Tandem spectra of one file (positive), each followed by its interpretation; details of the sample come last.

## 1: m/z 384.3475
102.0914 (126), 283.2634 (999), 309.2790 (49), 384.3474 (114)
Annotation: Best ion formula, uncertain: C23H46NO3+. Confidence 0.85. RT = 10.1 min.
Assigned peaks: 102.0914: C5H12NO+ | 283.2634: C18H35O2+ | 309.2790: C20H37O2+ (C3H9NO lost) | 384.3474: C23H46NO3+ (precursor)
Structure candidates for C23H45NO3 [M+H]+, most likely first: 2-[2-hydroxyethyl(methyl)amino]ethyl (Z)-octadec-9-enoate, CCCCCCCCC=CCCCCCCCC(=O)OCCN(C)CCO: 10% | Serinolamide A, CCCCCCCCCCCCCC=CCCC(=O)N(C)C(CO)COC: 3% | none of these: 87%

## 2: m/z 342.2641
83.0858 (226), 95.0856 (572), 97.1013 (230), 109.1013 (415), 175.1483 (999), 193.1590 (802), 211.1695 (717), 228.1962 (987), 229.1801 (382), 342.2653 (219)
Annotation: Best ion formula, uncertain: C19H36NO4+. Confidence 0.60. RT = 10.3 min.
Assigned peaks: 83.0858: C6H11+ | 95.0856: C7H11+ | 97.1013: C7H13+ | 109.1013: C8H13+ | 175.1483: C13H19+ | 193.1590: C13H21O+ | 211.1695: C13H23O2+ | 228.1962: C13H26NO2+ | 229.1801: C13H25O3+ | 342.2653: C19H36NO4+ (precursor)

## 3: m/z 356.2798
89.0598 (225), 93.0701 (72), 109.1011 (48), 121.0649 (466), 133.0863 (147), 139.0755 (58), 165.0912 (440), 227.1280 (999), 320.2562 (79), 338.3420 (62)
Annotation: The ion is C20H38NO4+. Confidence 1.00. RT = 10.3 min.
Assigned peaks: 93.0701: C7H9+ | 109.1011: C8H13+ | 121.0649: C8H9O+ | 139.0755: C8H11O2+ | 165.0912: C10H13O2+ | 227.1280: C12H19O4+

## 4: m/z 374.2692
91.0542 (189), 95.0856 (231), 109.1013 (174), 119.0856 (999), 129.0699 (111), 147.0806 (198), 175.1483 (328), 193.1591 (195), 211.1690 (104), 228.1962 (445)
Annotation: Likely formula C23H35NO3 ([M+H]+, ion C23H36NO3+). Confidence 0.86. RT = 10.8 min.
Assigned peaks: 91.0542: C7H7+ | 95.0856: C7H11+ | 109.1013: C8H13+ | 119.0856: C9H11+ | 129.0699: C10H9+ | 147.0806: C10H11O+ | 175.1483: C13H19+ | 193.1591: C13H21O+ | 211.1690: C13H23O2+ | 228.1962: C13H26NO2+

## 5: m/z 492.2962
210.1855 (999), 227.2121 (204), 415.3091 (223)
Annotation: Unassigned. RT = 10.2 min

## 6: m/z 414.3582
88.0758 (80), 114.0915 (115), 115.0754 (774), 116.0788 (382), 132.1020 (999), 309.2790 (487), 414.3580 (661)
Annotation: The ion is C24H48NO4+. Class: Fatty Acyls. Confidence 0.91. RT = 10.0 min.
Assigned peaks: 88.0758: C4H10NO+ | 114.0915: C6H12NO+ | 115.0754: C6H11O2+ | 132.1020: C6H14NO2+ | 309.2790: C20H37O2+ | 414.3580: C24H48NO4+ (precursor)

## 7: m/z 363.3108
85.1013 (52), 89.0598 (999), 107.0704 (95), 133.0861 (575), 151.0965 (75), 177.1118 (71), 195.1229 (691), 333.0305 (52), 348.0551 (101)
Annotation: Likely formula C20H42O5 ([M+H]+, ion C20H43O5+). Class: Organooxygen compounds. Confidence 0.97. RT = 10.7 min.
Assigned peaks: 85.1013: C6H13+ | 107.0704: C4H11O3+ | 151.0965: C6H15O4+ | 195.1229: C8H19O5+
Structure candidates for C20H42O5 [M+H]+, most likely first: 3,6,9,12-Tetraoxatetracosan-1-ol, CCCCCCCCCCCCOCCOCCOCCOCCO: 30% | 2-[2-[2-(2-dodecan-2-yloxyethoxy)ethoxy]ethoxy]ethanol, CCCCCCCCCCC(C)OCCOCCOCCOCCO: 8% | none of these: 62%

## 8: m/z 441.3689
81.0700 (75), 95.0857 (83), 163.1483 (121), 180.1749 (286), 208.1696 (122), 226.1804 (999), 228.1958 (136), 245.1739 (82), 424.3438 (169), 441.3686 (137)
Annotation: Best ion formula, uncertain: C25H49N2O4+. Another ion of the same compound would help confirm this. Confidence 0.56. RT = 10.1 min.
Assigned peaks: 81.0700: C6H9+ | 95.0857: C7H11+ | 163.1483: C12H19+ | 180.1749: C12H22N+ | 208.1696: C13H22NO+ | 226.1804: C13H24NO2+ | 228.1958: C13H26NO2+ | 424.3438: C25H46NO4+ (NH3 lost) | 441.3686: C25H49N2O4+ (precursor)

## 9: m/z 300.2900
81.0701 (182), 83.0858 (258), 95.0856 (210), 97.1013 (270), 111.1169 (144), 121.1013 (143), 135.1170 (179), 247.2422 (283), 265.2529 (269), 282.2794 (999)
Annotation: The ion is C18H38NO2+. Confidence 1.00. RT = 10.1 min.
Assigned peaks: 81.0701: C6H9+ | 83.0858: C6H11+ | 95.0856: C7H11+ | 97.1013: C7H13+ | 111.1169: C8H15+ | 121.1013: C9H13+ | 135.1170: C10H15+ | 247.2422: C18H31+ (2 H2O + NH3 lost) | 265.2529: C18H33O+ (H2O + NH3 lost) | 282.2794: C18H36NO+ (H2O lost)

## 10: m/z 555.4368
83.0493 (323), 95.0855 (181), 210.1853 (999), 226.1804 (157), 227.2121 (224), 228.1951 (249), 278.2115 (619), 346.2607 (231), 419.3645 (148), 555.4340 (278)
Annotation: Best ion formula, uncertain: C31H59N2O6+. Confidence 0.86. RT = 10.4 min.
Assigned peaks: 83.0493: C5H7O+ | 95.0855: C7H11+ | 210.1853: C13H24NO+ | 226.1804: C13H24NO2+ | 227.2121: C13H27N2O+ | 278.2115: C17H28NO2+ | 419.3645: C26H47N2O2+ | 555.4340: C31H59N2O6+ (precursor)

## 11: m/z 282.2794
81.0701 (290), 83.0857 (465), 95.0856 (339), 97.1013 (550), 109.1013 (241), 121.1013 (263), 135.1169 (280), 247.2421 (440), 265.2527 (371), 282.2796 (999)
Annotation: The ion is C18H36NO+. Class: Fatty Acyls. Confidence 1.00. RT = 10.1 min.
Assigned peaks: 81.0701: C6H9+ | 83.0857: C6H11+ | 95.0856: C7H11+ | 97.1013: C7H13+ | 109.1013: C8H13+ | 121.1013: C9H13+ | 135.1169: C10H15+ | 247.2421: C18H31+ (H2O + NH3 lost) | 265.2527: C18H33O+ (NH3 lost) | 282.2796: C18H36NO+ (precursor)

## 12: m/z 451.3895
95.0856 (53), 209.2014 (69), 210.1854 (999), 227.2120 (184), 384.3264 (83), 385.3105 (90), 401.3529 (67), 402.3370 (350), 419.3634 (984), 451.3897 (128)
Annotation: The ion is C27H51N2O3+. Confidence 0.97. RT = 10.4 min.
Assigned peaks: 95.0856: C7H11+ | 209.2014: C13H25N2+ | 210.1854: C13H24NO+ | 227.2120: C13H27N2O+ | 384.3264: C26H42NO+ (CH9NO2 lost) | 401.3529: C26H45N2O+ (CH6O2 lost) | 402.3370: C26H44NO2+ (CH7NO lost) | 419.3634: C26H47N2O2+ (CH4O lost) | 451.3897: C27H51N2O3+ (precursor)

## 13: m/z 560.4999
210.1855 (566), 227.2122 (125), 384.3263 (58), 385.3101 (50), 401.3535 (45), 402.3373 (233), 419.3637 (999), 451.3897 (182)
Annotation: Unassigned. RT = 10.5 min

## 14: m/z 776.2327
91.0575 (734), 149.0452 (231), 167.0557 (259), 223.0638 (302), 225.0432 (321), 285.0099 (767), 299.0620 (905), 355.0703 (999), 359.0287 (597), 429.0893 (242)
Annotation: Unknown. RT = 12.6 min

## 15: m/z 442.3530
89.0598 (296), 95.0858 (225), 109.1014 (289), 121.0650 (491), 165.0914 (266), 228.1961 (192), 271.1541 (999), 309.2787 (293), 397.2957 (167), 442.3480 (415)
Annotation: The ion is C25H48NO5+. Confidence 1.00. RT = 10.6 min.
Assigned peaks: 95.0858: C7H11+ | 109.1014: C8H13+ | 121.0650: C8H9O+ | 165.0914: C10H13O2+ | 228.1961: C13H26NO2+ | 271.1541: C14H23O5+ | 309.2787: C20H37O2+ | 397.2957: C23H41O5+ (C2H7N lost) | 442.3480: C25H48NO5+ (precursor)

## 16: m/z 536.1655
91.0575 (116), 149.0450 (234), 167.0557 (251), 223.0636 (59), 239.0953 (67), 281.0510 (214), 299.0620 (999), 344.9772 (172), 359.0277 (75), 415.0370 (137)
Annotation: Unassigned. RT = 12.0 min

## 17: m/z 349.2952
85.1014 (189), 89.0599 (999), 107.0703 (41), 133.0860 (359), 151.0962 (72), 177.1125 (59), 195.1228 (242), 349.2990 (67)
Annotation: Likely formula C19H40O5 ([M+H]+, ion C19H41O5+). Class: Organooxygen compounds. Confidence 0.99. RT = 10.5 min.
Assigned peaks: 85.1014: C6H13+ | 107.0703: C4H11O3+ | 151.0962: C6H15O4+ | 195.1228: C8H19O5+ | 349.2990: C19H41O5+ (precursor)
Structure candidates for C19H40O5 [M+H]+, most likely first: 2-[2-[2-(2-undecoxyethoxy)ethoxy]ethoxy]ethanol, CCCCCCCCCCCOCCOCCOCCOCCO: 43% | 2-[2-[2-[2-(3-methyldecoxy)ethoxy]ethoxy]ethoxy]ethanol, CCCCCCCC(C)CCOCCOCCOCCOCCO: 6% | 2-[2-[2-[2-(2-methyldecoxy)ethoxy]ethoxy]ethoxy]ethanol, CCCCCCCCC(C)COCCOCCOCCOCCO: 5% | 2-[2-[2-[2-(9-methyldecoxy)ethoxy]ethoxy]ethoxy]ethanol, CC(C)CCCCCCCCOCCOCCOCCOCCO: 4% | 2-[2-[2-[2-(4-methyldecoxy)ethoxy]ethoxy]ethoxy]ethanol, CCCCCCC(C)CCCOCCOCCOCCOCCO: 3% | none of these: 39%

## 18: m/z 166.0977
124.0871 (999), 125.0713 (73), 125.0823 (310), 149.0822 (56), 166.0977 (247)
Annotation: Likely formula C8H11N3O ([M+H]+, ion C8H12N3O+). Class: Organonitrogen compounds. Confidence 0.99. RT = 12.3 min.
Assigned peaks: 124.0871: C6H10N3+ (C2H2O lost) | 125.0713: C6H9N2O+ (C2H3N lost) | 166.0977: C8H12N3O+ (precursor)
Structure candidates for C8H11N3O [M+H]+, most likely first: N-(2,5-dimethylpyrimidin-4-yl)acetamide, CC(=O)Nc1nc(C)ncc1C (in silico): 8% | N-(2,6-dimethylpyrimidin-4-yl)acetamide, CC(=O)Nc1cc(C)nc(C)n1 (in silico): 6% | N-(4,6-dimethylpyrimidin-2-yl)acetamide, CC(=O)Nc1nc(C)cc(C)n1: 6% | none of these: 80%

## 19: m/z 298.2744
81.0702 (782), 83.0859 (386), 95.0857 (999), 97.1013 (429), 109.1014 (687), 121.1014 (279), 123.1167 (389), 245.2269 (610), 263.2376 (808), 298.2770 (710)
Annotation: Not annotated. RT = 10.5 min

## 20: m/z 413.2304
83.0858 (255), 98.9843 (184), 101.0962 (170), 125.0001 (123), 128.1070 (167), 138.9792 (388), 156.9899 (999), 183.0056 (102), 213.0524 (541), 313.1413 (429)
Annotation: Likely formula C18H37O8P ([M+H]+, ion C18H38O8P+). Confidence 0.94. RT = 10.3 min.
Assigned peaks: 83.0858: C6H11+ | 98.9843: H4O4P+ | 101.0962: C6H13O+ | 125.0001: C2H6O4P+ | 138.9792: C2H4O5P+ | 156.9899: C2H6O6P+ | 183.0056: C4H8O6P+ | 213.0524: C6H14O6P+ | 313.1413: C12H26O7P+
Structure candidates for C18H37O8P [M+H]+, most likely first: CCCCOCCOP(=O)(OCCOCCCC)OCC(=O)OCCCC (in silico): 17% | none of these: 83%

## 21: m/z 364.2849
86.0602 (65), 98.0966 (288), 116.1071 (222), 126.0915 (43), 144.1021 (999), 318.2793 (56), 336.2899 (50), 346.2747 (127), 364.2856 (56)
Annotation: The ion is C22H38NO3+. Confidence 0.99. RT = 10.6 min.
Assigned peaks: 86.0602: C4H8NO+ | 98.0966: C6H12N+ | 116.1071: C6H14NO+ | 126.0915: C7H12NO+ | 144.1021: C7H14NO2+ | 318.2793: C21H36NO+ (CH2O2 lost) | 336.2899: C21H38NO2+ (CO lost) | 346.2747: C22H36NO2+ (H2O lost) | 364.2856: C22H38NO3+ (precursor)

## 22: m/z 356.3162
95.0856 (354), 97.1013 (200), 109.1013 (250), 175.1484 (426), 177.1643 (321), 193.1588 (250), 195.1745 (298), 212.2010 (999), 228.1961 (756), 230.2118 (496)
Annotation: The ion is C21H42NO3+. Confidence 0.94. RT = 10.8 min.
Assigned peaks: 95.0856: C7H11+ | 97.1013: C7H13+ | 109.1013: C8H13+ | 175.1484: C13H19+ | 177.1643: C13H21+ | 193.1588: C13H21O+ | 195.1745: C13H23O+ | 212.2010: C13H26NO+ | 228.1961: C13H26NO2+ | 230.2118: C13H28NO2+

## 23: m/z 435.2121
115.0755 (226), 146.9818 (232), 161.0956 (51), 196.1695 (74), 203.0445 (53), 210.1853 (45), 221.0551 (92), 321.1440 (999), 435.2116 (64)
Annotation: Likely formula C18H37O8P ([M+Na]+, ion C18H37NaO8P+). Class: Organic phosphoric acids and derivatives. Confidence 0.96. RT = 10.1 min.
Assigned peaks: 115.0755: C6H11O2+ | 146.9818: C2H5NaO4P+ | 161.0956: C11H13O+ | 203.0445: C6H13NaO4P+ | 221.0551: C6H15NaO5P+ | 321.1440: C12H27NaO6P+ | 435.2116: C18H37NaO8P+ (precursor)
Structure candidates for C18H37O8P [M+Na]+, most likely first: bis(2-butoxyethyl) 2-(4-oxobutoxy)ethyl phosphate, CCCCOCCOP(=O)(OCCOCCCC)OCCOCCCC=O: 11% | CCCCOCCOP(=O)(OCCOCCCC)OCCOC(=O)CCC (in silico): 8% | CCCCOCCOP(=O)(OCCOCCCC)OCCOC(=O)C(C)C (in silico): 3% | none of these: 78%

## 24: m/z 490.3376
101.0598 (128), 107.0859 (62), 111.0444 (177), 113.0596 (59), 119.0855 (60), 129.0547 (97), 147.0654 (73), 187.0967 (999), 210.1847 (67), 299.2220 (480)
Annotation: Likely formula C25H44O8 ([M+NH4]+, ion C25H48NO8+). Confidence 0.94. RT = 10.4 min.
Assigned peaks: 101.0598: C5H9O2+ | 107.0859: C8H11+ | 111.0444: C6H7O2+ | 113.0596: C6H9O2+ | 119.0855: C9H11+ | 129.0547: C6H9O3+ | 147.0654: C6H11O4+ | 187.0967: C9H15O4+ | 210.1847: C13H24NO+ | 299.2220: C17H31O4+

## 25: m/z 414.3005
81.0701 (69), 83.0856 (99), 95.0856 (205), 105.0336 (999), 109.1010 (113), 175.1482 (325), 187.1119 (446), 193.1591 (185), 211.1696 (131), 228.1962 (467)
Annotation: The ion is C26H40NO3+. Confidence 0.99. RT = 11.5 min.
Assigned peaks: 81.0701: C6H9+ | 83.0856: C6H11+ | 95.0856: C7H11+ | 105.0336: C7H5O+ | 109.1010: C8H13+ | 175.1482: C13H19+ | 187.1119: C13H15O+ | 193.1591: C13H21O+ | 211.1696: C13H23O2+ | 228.1962: C13H26NO2+

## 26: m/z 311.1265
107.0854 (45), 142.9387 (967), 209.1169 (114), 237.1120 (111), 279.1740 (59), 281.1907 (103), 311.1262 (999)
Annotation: Not annotated. RT = 10.6 min

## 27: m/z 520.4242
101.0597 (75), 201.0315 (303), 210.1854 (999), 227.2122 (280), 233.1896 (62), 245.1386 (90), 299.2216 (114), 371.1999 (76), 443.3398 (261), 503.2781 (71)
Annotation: Unknown. RT = 10.6 min

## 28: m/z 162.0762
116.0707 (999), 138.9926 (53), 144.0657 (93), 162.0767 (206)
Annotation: Likely formula C6H11NO4 ([M+H]+, ion C6H12NO4+). Confidence 0.89. RT = 13.0 min.
Assigned peaks: 116.0707: C5H10NO2+ (CH2O2 lost) | 144.0657: C6H10NO3+ (H2O lost) | 162.0767: C6H12NO4+ (precursor)

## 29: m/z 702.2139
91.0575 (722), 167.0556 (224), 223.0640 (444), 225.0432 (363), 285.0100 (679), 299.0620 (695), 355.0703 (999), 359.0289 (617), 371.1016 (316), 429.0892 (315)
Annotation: No confident match or formula. RT = 11.9 min

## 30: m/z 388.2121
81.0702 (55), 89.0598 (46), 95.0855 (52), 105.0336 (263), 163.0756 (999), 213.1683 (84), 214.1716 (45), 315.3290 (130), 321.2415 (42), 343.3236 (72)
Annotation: The ion is C22H30NO5+. Confidence 0.98. RT = 10.4 min.
Assigned peaks: 81.0702: C6H9+ | 95.0855: C7H11+ | 105.0336: C7H5O+ | 163.0756: C10H11O2+

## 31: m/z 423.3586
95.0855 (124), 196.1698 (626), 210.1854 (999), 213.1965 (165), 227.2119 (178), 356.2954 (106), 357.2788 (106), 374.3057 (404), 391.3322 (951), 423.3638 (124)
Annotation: Likely formula C25H46N2O3 ([M+H]+, ion C25H47N2O3+). Confidence 0.85. RT = 10.0 min.
Assigned peaks: 95.0855: C7H11+ | 196.1698: C12H22NO+ | 210.1854: C13H24NO+ | 213.1965: C12H25N2O+ | 227.2119: C13H27N2O+ | 356.2954: C24H38NO+ (CH9NO2 lost) | 374.3057: C24H40NO2+ (CH7NO lost) | 391.3322: C24H43N2O2+ (CH4O lost)

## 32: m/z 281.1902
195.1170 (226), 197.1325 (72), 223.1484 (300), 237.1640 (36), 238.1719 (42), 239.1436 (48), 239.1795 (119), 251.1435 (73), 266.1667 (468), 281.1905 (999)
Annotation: The ion is C20H25O+. Confidence 1.00. RT = 10.7 min.
Assigned peaks: 195.1170: C15H15+ (C5H10O lost) | 197.1325: C15H17+ (C5H8O lost) | 223.1484: C17H19+ (C3H6O lost) | 237.1640: C18H21+ (C2H4O lost) | 239.1436: C17H19O+ (C3H6 lost) | 239.1795: C18H23+ (C2H2O lost) | 251.1435: C18H19O+ (C2H6 lost) | 266.1667: C19H22O+• | 281.1905: C20H25O+ (precursor)

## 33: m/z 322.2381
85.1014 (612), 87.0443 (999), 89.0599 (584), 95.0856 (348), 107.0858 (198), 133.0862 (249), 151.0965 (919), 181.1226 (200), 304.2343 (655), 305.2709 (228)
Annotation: Likely formula C19H28O3 ([M+NH4]+, ion C19H32NO3+). Confidence 0.94. RT = 10.3 min.
Assigned peaks: 85.1014: C6H13+ | 87.0443: C4H7O2+ | 95.0856: C7H11+ | 107.0858: C8H11+ | 181.1226: C11H17O2+

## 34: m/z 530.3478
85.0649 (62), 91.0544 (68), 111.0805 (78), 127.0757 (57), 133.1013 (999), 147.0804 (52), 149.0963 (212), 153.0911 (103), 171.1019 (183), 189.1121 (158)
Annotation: The ion is C31H48NO6+. Class: Benzene and substituted derivatives. Confidence 0.97. RT = 10.8 min.
Assigned peaks: 85.0649: C5H9O+ | 91.0544: C7H7+ | 111.0805: C7H11O+ | 127.0757: C7H11O2+ | 147.0804: C10H11O+ | 149.0963: C10H13O+ | 153.0911: C9H13O2+ | 171.1019: C9H15O3+ | 189.1121: C9H17O4+

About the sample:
Source given for the study: Ocean Environmental Samples
Mass spectrometer: Q Exactive
This injection: method: Q Exactive
Project: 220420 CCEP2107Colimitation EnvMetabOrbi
